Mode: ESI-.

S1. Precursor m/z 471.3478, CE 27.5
strong (>30%): 453.3374 [C30H45O3- (H2O lost)] 471.3475 [C30H47O4- (precursor)]
medium (5-30%): 407.3321 [C29H43O- (CH2O2 + H2O lost)] 451.3210 454.3407
weak (<5%): 97.0647 389.2842 391.3004 [C28H39O- (C2H8O3 lost)] 405.3170 [C29H41O- (CH6O3 lost)] 408.3354 411.3261 [C28H43O2- (C2H4O2 lost)] 423.2913 441.3353 452.3242
Result: Composition C30H47O4-; not identified further. Confidence 1.00.

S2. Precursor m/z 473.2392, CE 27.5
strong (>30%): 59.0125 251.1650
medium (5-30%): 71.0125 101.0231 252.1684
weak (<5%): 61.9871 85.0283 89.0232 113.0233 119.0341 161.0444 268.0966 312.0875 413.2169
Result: No confident match or formula.

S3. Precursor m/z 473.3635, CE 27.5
strong (>30%): 473.3636 [C30H49O4- (precursor)]
medium (5-30%): 413.3420 [C28H45O2- (C2H4O2 lost)]
weak (<5%): 71.0489 409.3475 [C29H45O- (CH2O2 + H2O lost)] 411.3263 [C28H43O2- (C2H6O2 lost)] 414.3458
Result: Composition C30H49O4-; not identified further. Confidence 1.00.

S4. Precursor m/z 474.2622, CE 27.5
strong (>30%): 78.9577 277.2171 [C18H29O2- (C5H12NO5P lost)] 474.2626 [C23H41NO7P- (precursor)]
medium (5-30%): 140.0108 196.0372 [C5H11NO5P-] 278.2205
weak (<5%): 59.0124 152.9949 214.0483 305.0447
Result: LPE 18:3, C23H42NO7P, [M-H]-; lysophosphatidylethanolamine by its class-specific fragments.

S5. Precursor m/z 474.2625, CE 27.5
strong (>30%): 277.2171 [C18H29O2- (C5H12NO5P lost)]
medium (5-30%): 78.9577 278.2204 474.2623 [C23H41NO7P- (precursor)]
weak (<5%): 140.0107 152.9950 214.0482
Result: lysophosphatidylethanolamine; LPE 18:3; C23H42NO7P; [M-H]-. Double-bond position and branching are not determined.

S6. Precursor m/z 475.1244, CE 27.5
strong (>30%): 313.0353 [C16H9O7- (C7H14O4 lost)] 314.0426 [C16H10O7-•] 329.0664 [C17H13O7- (C6H10O4 lost)]
medium (5-30%): 242.0217 243.0294 [C13H7O5-] 254.0213 257.0450 [C14H9O5-] 270.0170 271.0246 285.0404 [C15H9O6- (C8H14O5 lost)] 299.0194 328.0587 [C17H12O7-•] 330.0702 475.1246 [C23H23O11- (precursor)]
Result: Likely formula C23H24O11 ([M-H]-, ion C23H23O11-). Confidence 0.99.
Ranked candidates for C23H24O11 [M-H]-: COc1cc(O)c2c(=O)c(OC3OC(C)C(O)C(O)C3O)c(-c3ccc(OC)c(O)c3)oc2c1 (in silico) (10%) | COc1cc(O)c2c(=O)c(OC3OC(C)C(O)C(O)C3O)c(-c3ccc(O)c(OC)c3)oc2c1 (in silico) (8%) | something else (82%)

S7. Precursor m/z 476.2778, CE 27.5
strong (>30%): 78.9577 279.2328 [C18H31O2- (C5H12NO5P lost)] 476.2777 [C23H43NO7P- (precursor)]
medium (5-30%): 140.0108 196.0373 [C5H11NO5P-] 280.2363
weak (<5%): 152.9946 171.0053 214.0481 301.0353
Result: LPE 18:2, C23H44NO7P, [M-H]-; lysophosphatidylethanolamine by its class-specific fragments. The chain is known only by its carbons and double bonds.

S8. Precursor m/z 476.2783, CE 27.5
strong (>30%): 279.2328 [C18H31O2- (C5H12NO5P lost)]
medium (5-30%): 78.9578 280.2365 476.2787 [C23H43NO7P- (precursor)]
weak (<5%): 214.0478 301.0347
Result: lysophosphatidylethanolamine; LPE 18:2; C23H44NO7P; [M-H]-. Double-bond position and branching are not determined.

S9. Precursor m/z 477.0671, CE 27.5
strong (>30%): 151.0028 301.0352 [C15H9O7- (C6H8O6 lost)]
medium (5-30%): 65.0020 107.0127 109.0284 121.0283 163.0027 178.9979 255.0294 302.0389 477.0658 [C21H17O13- (precursor)]
weak (<5%): 83.0125 227.0346 [C13H7O4-] 245.0456 [C13H9O5-]
Result: Level 2: Quercetin-3-O-glucuronide | C21H18O13 | [M-H]- | c1(O)cc(O)c2c(=O)c(OC3OC(C(=O)O)C(O)C(O)C3O)c(-c3ccc(O)c(O)c3)oc2c1 Regioisomers cannot be ruled out by MS2.

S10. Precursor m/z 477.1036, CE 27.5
strong (>30%): 271.0247 299.0196 314.0431 [C16H10O7-•] 315.0504 [C16H11O7- (C6H10O5 lost)] 477.1035 [C22H21O12- (precursor)]
medium (5-30%): 121.0284 165.0186 [C8H5O4-] 243.0298 [C13H7O5-] 272.0284 300.0250 316.0544
weak (<5%): 193.0134 227.0343 [C13H7O4-] 330.0382
Result: Putatively Rhamnetin 3-galactoside (C22H22O12, [M-H]-): COc1cc(O)c2c(=O)c(OC3OC(CO)C(O)C(O)C3O)c(-c3ccc(O)c(O)c3)oc2c1 Regioisomers cannot be ruled out by MS2.

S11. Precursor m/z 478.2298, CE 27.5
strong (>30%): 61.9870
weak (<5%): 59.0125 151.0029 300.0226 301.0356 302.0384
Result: Unknown.

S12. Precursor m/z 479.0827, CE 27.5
strong (>30%): 178.9977 287.0198 315.0146 479.0822 [C21H19O13- (precursor)]
medium (5-30%): 109.0284 151.0026 233.0451 [C12H9O5-] 243.0294 [C13H7O5-] 261.0403 [C13H9O6-] 271.0248 289.0350 [C14H9O7- (C7H10O6 lost)] 316.0185 332.0173 [C15H8O9-•] 333.0251 [C15H9O9- (C6H10O4 lost)]
Result: Likely formula C21H20O13 ([M-H]-, ion C21H19O13-). Confidence 1.00.

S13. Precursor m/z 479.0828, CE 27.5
strong (>30%): 271.0245 316.0221 [C15H8O8-•] 479.0826 [C21H19O13- (precursor)]
medium (5-30%): 178.9980 214.0264 259.0244 [C13H7O6-] 270.0172 287.0197 317.0282
weak (<5%): 151.0026 242.0212 243.0294 [C13H7O5-] 272.0275 288.0236
Result: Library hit: Myricetin-3-O-galactoside; C21H20O13; [M-H]-; O=c1c(OC2OC(CO)C(O)C(O)C2O)c(-c2cc(O)c(O)c(O)c2)oc2cc(O)cc(O)c12. Isomers are not excluded.

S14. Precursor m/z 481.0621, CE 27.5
strong (>30%): 275.0196 [C13H7O7-] 300.9988 481.0615 [C20H17O14- (precursor)]
medium (5-30%): 201.0185 203.0343 [C11H7O4-] 229.0137 231.0292 [C12H7O5-] 257.0089 258.0162 302.0024
weak (<5%): 173.0236 175.0391 185.0236 283.9961
Result: Likely formula C20H18O14 ([M-H]-, ion C20H17O14-). Confidence 0.98.

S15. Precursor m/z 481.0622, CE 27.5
strong (>30%): 275.0197 [C13H7O7-] 300.9989 481.0622 [C20H17O14- (precursor)]
medium (5-30%): 257.0089 302.0021
weak (<5%): 123.0077 203.0340 229.0139 231.0303 249.0409 258.0161 276.0226
Result: Likely formula C20H18O14 ([M-H]-, ion C20H17O14-). Confidence 1.00.

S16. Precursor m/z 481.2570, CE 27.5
strong (>30%): 78.9577 152.9949 245.0428 [C6H14O8P-] 253.2171 [C16H29O2-] 481.2567 [C22H42O9P- (precursor)]
medium (5-30%): 171.0054 254.2204
weak (<5%): 96.9684 227.0318 246.0461
Result: Lipid: LPG 16:1 (C22H43O9P, [M-H]-).

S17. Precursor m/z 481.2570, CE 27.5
strong (>30%): 78.9577 152.9948 245.0426 [C6H14O8P-] 253.2168 [C16H29O2-] 481.2566 [C22H42O9P- (precursor)]
medium (5-30%): 171.0054
weak (<5%): 96.9683 227.0314 246.0471 254.2204
Result: [M-H]- of LPG 16:1, C22H43O9P (rule-based lipid annotation).

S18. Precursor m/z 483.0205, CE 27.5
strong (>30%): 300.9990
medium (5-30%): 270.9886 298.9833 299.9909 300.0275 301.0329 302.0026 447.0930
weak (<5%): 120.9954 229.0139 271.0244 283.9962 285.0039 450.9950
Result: Likely formula C22H12O13 ([M-H]-, ion C22H11O13-). Confidence 0.98.

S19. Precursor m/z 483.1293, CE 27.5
strong (>30%): 321.0764 [C19H13O5- (C6H10O5 lost)]
medium (5-30%): 163.0392 173.0236 201.0187 279.0658 [C17H11O4-] 322.0799
weak (<5%): 93.0333 119.0490 174.0313 187.0393 275.0714 277.0869 293.0818 [C18H13O4- (C7H10O6 lost)]
Result: Likely formula C25H24O10 ([M-H]-, ion C25H23O10-). Confidence 0.99.

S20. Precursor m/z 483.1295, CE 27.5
strong (>30%): 321.0766 [C19H13O5- (C6H10O5 lost)]
medium (5-30%): 163.0392 173.0236 187.0394 [C11H7O3-] 201.0187 279.0658 [C17H11O4-] 322.0803
weak (<5%): 93.0334 119.0491 174.0313 275.0710 277.0865 293.0818 [C18H13O4- (C7H10O6 lost)]
Result: Likely formula C25H24O10 ([M-H]-, ion C25H23O10-). Confidence 0.99.

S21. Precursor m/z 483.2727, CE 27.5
strong (>30%): 255.2327 [C16H31O2-]
medium (5-30%): 78.9578 152.9949 256.2366 483.2702 [C22H44O9P- (precursor)]
weak (<5%): 227.0315
Result: Level 3: LPG 16:0 | C22H45O9P | [M-H]-.

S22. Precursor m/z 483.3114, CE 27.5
strong (>30%): 483.3115 [C30H43O5- (precursor)]
weak (<5%): 71.0489 391.3017 [C28H39O- (C2H4O4 lost)] 393.2771 395.2960 [C27H39O2- (C3H4O3 lost)] 419.2955 [C29H39O2- (CH2O2 + H2O lost)] 421.3111 [C29H41O2- (CH2O3 lost)] 437.3067 [C29H41O3- (CH2O2 lost)] 439.2807 455.3175 [C29H43O4- (CO lost)]
Result: Composition C30H43O5-; not identified further. Confidence 0.99.

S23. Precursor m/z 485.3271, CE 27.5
strong (>30%): 485.3274 [C30H45O5- (precursor)]
weak (<5%): 59.0124 71.0489 97.0646 121.0647 243.1751 [C17H23O-] 285.1863 [C19H25O2-] 303.1981 391.3026 407.2953 [C28H39O2- (C2H6O3 lost)] 425.3068 [C28H41O3- (C2H4O2 lost)] 439.3197 455.3163 [C29H43O4- (CH2O lost)] 467.3174 [C30H43O4- (H2O lost)]
Result: Composition C30H45O5-; not identified further. Confidence 1.00.

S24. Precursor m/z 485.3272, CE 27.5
strong (>30%): 485.3271 [C30H45O5- (precursor)]
weak (<5%): 71.0489 391.3005 [C28H39O- (C2H6O4 lost)] 455.3178 [C29H43O4- (CH2O lost)]
Result: Composition C30H45O5-; not identified further. Confidence 1.00.

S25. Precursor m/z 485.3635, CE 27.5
strong (>30%): 451.3216 [C30H43O3- (CH6O lost)] 453.3372 [C30H45O3- (CH4O lost)]
medium (5-30%): 97.0647 405.3162 [C29H41O- (C2H8O3 lost)] 407.3318 [C29H43O- (C2H6O3 lost)] 441.3368 [C29H45O3- (C2H4O lost)] 452.3243 454.3407 485.3689 [C31H49O4- (precursor)]
weak (<5%): 389.2860 391.2997 439.3211 471.3474 [C30H47O4- (CH2 lost)]
Result: Likely formula C31H50O4 ([M-H]-, ion C31H49O4-). Likely class: Prenol lipids. Confidence 0.99.

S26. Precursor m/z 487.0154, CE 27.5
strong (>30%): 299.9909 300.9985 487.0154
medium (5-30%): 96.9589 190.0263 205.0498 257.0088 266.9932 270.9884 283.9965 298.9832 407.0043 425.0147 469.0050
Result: Likely formula C21H12O14 ([M-H]-, ion C21H11O14-). Confidence 0.92.

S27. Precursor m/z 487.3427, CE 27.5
strong (>30%): 487.3426 [C30H47O5- (precursor)]
medium (5-30%): 425.3429 [C29H45O2- (CH2O3 lost)]
weak (<5%): 60.9916 215.1436 [C15H19O-] 257.1903 379.3002 [C27H39O- (C3H8O4 lost)] 380.3034 395.3312 [C28H43O- (C2H4O4 lost)] 409.3113 [C28H41O2- (C2H6O3 lost)] 410.3158 426.3457 441.3339 469.3318 [C30H45O4- (H2O lost)]
Result: Composition C30H47O5-; not identified further. Confidence 1.00.

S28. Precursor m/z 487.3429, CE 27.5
strong (>30%): 487.3430 [C30H47O5- (precursor)]
medium (5-30%): 71.0489 469.3325 [C30H45O4- (H2O lost)]
weak (<5%): 60.9918 324.0279 325.0351 371.2956 [C25H39O2- (C5H8O3 lost)] 407.3315 [C29H43O- (CH4O4 lost)] 409.3101 423.3258 425.3430 [C29H45O2- (CH2O3 lost)] 457.3245 467.3171 470.3363
Result: Composition C30H47O5-; not identified further. Confidence 1.00.

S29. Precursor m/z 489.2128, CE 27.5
strong (>30%): 327.1598 [C20H23O4- (C6H10O5 lost)]
medium (5-30%): 71.0116 135.0441 147.0442 148.0519 161.0586 206.0941 312.1365 328.1632
weak (<5%): 101.0232 113.0231 119.0491 161.0437 163.0757
Result: Likely formula C26H34O9 ([M-H]-, ion C26H33O9-). Confidence 0.96.

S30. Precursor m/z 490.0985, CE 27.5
strong (>30%): 148.0155 177.0186 [C9H5O4-] 204.0294 317.0293 340.0458 [C17H10NO7- (C5H10O5 lost)] 354.0828 [C15H16NO9- (C7H4O3 lost)] 380.0617 [C16H14NO10- (C6H6O2 lost)] 472.0874 490.0989 [C22H20NO12- (precursor)]
medium (5-30%): 151.0028 271.0239 299.0199 322.0352 358.0571 [C17H12NO8- (C5H8O4 lost)]
Result: Likely formula C22H21NO12 ([M-H]-, ion C22H20NO12-). Confidence 0.97.

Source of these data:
Study organism: Carya illinoinensis
Instrument: Q Exactive
Title: Reference metabolome of Carya illinoinensis, several tissues, redundant spectra removed
